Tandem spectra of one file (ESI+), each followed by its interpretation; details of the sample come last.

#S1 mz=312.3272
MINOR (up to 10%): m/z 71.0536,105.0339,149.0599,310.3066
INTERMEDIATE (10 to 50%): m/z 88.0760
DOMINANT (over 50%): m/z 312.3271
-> C20H42NO+; most likely C20H41NO as [M+H]+. No structure assigned. Retention 9.4 min.
Ranked candidates for C20H41NO [M+H]+: N-hexadecylbutanamide, CCCCCCCCCCCCCCCCNC(=O)CCC 0.06; 4-hexadecylmorpholine, CCCCCCCCCCCCCCCCN1CCOCC1 0.04; N-hexadecyl-2-methylpropanamide, CCCCCCCCCCCCCCCCNC(=O)C(C)C 0.04; none of these 0.86
Peak assignments: 88.0760 C4H10NO+; 312.3271 precursor

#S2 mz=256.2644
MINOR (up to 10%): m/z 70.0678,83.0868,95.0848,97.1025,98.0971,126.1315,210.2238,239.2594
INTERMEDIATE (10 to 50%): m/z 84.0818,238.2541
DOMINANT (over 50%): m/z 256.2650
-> C16H34NO+; most likely C16H33NO as [M+H]+. No structure assigned. Retention 9.3 min.
Peak assignments: 83.0868 C6H11+; 84.0818 C5H10N+; 97.1025 C7H13+; 98.0971 C6H12N+; 210.2238 C14H28N+ loss of C2H6O; 238.2541 C16H32N+ loss of H2O; 256.2650 precursor

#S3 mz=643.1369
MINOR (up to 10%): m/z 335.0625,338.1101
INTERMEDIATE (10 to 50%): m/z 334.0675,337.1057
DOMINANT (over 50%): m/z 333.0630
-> Composition C24H28N8NaO8S2+; not identified further. Retention 4.4 min.

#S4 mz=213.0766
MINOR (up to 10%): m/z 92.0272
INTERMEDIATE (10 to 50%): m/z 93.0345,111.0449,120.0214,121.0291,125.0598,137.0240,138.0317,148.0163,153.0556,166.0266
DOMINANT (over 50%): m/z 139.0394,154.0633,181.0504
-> Composition C10H13O5+; not identified further. Likely class: Benzene and substituted derivatives. Retention 4.2 min.
Peak assignments: 93.0345 C6H5O+; 111.0449 C6H7O2+; 120.0214 C7H4O2+•; 121.0291 C7H5O2+ loss of C3H8O3; 125.0598 C7H9O2+ loss of C3H4O3; 137.0240 C7H5O3+ loss of C3H8O2; 138.0317 C7H6O3+•; 139.0394 C7H7O3+ loss of C3H6O2; 153.0556 C8H9O3+ loss of C2H4O2; 154.0633 C8H10O3+•; 166.0266 C8H6O4+•; 181.0504 C9H9O4+ loss of CH4O

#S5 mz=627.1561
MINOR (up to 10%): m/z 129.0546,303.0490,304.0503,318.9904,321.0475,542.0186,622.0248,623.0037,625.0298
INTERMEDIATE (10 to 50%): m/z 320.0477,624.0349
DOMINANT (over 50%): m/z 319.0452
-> Composition C27H31O17+; not identified further. Likely class: Flavonoids. Retention 3.6 min.
Peak assignments: 319.0452 C15H11O8+

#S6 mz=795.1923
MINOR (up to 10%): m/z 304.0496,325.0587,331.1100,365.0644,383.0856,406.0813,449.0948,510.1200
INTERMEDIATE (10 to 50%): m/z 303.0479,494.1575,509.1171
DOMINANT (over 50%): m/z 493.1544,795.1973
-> C33H40NaO21+; most likely C33H40O21 as [M+Na]+. No structure assigned. Likely class: Flavonoids. Retention 3.6 min.
Ranked candidates for C33H40O21 [M+Na]+: quercetin-3-O-glc-1-3-rham-1-6-glucoside, CC1OC(OCC2OC(Oc3c(-c4ccc(O)c(O)c4)oc4cc(O)cc(O)c4c3=O)C(O)C(O)C2O)C(O)C(OC2OC(CO)C(O)C(O)C2O)C1O 0.11; Quercetin 3-O-glucosylrutinoside, CC1OC(OCC2OC(Oc3c(-c4ccc(O)c(O)c4)oc4cc(O)cc(O)c4c3=O)C(O)C(O)C2O)C(O)C(O)C1OC1OC(CO)C(O)C(O)C1O 0.04; none of these 0.85
Peak assignments: 325.0587 C14H13O9+; 795.1973 precursor

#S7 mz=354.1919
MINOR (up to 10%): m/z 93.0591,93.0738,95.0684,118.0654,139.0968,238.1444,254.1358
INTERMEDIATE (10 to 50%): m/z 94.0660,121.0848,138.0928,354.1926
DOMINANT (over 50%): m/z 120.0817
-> C18H28NO6+; most likely C18H27NO6 as [M+H]+. No structure assigned. Retention 3.6 min.
Ranked candidates for C18H27NO6 [M+H]+: CC=C(C)C(=O)OC1CCN2CC=C(COC(=O)C(O)C(C)(C)O)C12 0.06; CC=C(C)C(=O)OC1CCN2CC=C(COC(=O)C(C)(O)C(C)O)C12 (in silico) 0.06; CC(C)=CC(=O)OC1CCN2CC=C(COC(=O)C(C)(O)C(C)O)C12 0.04; none of these 0.84
Peak assignments: 94.0660 C6H8N+; 120.0817 C8H10N+; 138.0928 C8H12NO+; 238.1444 C13H20NO3+; 354.1926 precursor

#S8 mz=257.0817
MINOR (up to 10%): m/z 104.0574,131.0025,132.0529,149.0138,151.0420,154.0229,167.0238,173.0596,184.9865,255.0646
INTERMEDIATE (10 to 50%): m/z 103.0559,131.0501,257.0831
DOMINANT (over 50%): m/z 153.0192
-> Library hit: Pinocembrin; C15H12O4; [M+H]+; O=C1CC(c2ccccc2)Oc2cc(O)cc(O)c21. Compound class: Flavonoids. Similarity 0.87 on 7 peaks. Retention 5.7 min.
Peak assignments: 103.0559 C8H7+; 131.0501 C9H7O+; 153.0192 C7H5O4+; 173.0596 C11H9O2+ loss of C4H4O2; 257.0831 precursor

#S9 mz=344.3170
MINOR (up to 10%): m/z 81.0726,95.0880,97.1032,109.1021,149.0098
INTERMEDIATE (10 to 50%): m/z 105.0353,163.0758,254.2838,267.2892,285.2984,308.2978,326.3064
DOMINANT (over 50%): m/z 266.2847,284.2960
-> [M+H]+ of Cer 20:0;O2, C20H41NO3. Retention 7.8 min.
Peak assignments: 109.1021 C8H13+; 266.2847 C18H36N+ loss of C2H6O3; 284.2960 C18H38NO+ loss of C2H4O2; 308.2978 C20H38NO+ loss of 2 H2O; 326.3064 C20H40NO2+ loss of H2O

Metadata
Source given for the study: food metagenome
MS platform: maXis
Run details: extract: ethanol-water; method: C18 reverse phase, positive ESI, maXis Impact HD; material: beverage
Study: GFOP - Food - Plate1-26;28
